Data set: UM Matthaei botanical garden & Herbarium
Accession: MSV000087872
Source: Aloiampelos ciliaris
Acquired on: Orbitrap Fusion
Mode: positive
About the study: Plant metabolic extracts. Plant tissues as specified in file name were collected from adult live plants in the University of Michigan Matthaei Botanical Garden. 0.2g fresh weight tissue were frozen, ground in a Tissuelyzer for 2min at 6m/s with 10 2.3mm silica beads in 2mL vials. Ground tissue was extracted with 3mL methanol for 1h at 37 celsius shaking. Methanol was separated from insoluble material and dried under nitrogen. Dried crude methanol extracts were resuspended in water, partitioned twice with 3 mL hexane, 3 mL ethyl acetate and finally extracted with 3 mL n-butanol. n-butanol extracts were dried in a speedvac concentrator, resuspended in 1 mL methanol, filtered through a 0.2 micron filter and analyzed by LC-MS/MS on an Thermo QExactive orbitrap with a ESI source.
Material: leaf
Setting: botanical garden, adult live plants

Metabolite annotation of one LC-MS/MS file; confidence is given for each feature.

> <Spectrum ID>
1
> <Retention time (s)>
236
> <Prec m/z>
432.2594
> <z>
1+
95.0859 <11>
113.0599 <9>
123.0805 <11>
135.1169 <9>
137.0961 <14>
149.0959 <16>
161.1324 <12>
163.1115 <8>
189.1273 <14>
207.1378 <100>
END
Likely formula C21H34O8 ([M+NH4]+, ion C21H38NO8+). (p = 0.95)

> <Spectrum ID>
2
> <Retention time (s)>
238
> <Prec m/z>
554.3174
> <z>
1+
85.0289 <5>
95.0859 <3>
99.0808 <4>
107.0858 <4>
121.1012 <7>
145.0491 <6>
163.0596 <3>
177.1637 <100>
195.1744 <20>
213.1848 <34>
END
Likely formula C25H44O12 ([M+NH4]+, ion C25H48NO12+). (p = 0.99)

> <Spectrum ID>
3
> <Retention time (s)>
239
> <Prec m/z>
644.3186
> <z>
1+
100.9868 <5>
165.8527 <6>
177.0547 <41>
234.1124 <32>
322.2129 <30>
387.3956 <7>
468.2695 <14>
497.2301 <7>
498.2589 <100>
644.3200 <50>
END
Likely formula C33H45N3O10 ([M+H]+, ion C33H46N3O10+). (p = 0.99).
Possible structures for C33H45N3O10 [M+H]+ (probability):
COc1cc(C=CC(=O)NCCCCNCCCNC(=O)C=Cc2ccc(OC3OC(C)C(O)C(O)C3O)c(OC)c2)ccc1O (in silico), p=0.07
COc1cc(C=CC(=O)NCCCNCCCCNC(=O)C=Cc2ccc(OC3OC(C)C(O)C(O)C3O)c(OC)c2)ccc1O (in silico), p=0.06
something else, p=0.87

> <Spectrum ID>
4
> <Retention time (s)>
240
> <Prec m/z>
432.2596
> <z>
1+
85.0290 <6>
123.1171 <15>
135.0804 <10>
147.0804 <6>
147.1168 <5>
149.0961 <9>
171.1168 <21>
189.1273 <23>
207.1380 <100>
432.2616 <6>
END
Likely formula C21H34O8 ([M+NH4]+, ion C21H38NO8+). (p = 0.74)

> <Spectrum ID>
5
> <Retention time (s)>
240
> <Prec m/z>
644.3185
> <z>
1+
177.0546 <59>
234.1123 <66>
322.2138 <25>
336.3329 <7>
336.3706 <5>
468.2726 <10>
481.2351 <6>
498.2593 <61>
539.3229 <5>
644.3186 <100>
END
Likely formula C33H45N3O10 ([M+H]+, ion C33H46N3O10+). (p = 0.98).
Possible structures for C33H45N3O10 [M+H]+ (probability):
COc1cc(C=CC(=O)NCCCCNCCCNC(=O)C=Cc2ccc(OC3OC(C)C(O)C(O)C3O)c(OC)c2)ccc1O (in silico), p=0.07
COc1cc(C=CC(=O)NCCCNCCCCNC(=O)C=Cc2ccc(OC3OC(C)C(O)C(O)C3O)c(OC)c2)ccc1O (in silico), p=0.06
something else, p=0.87
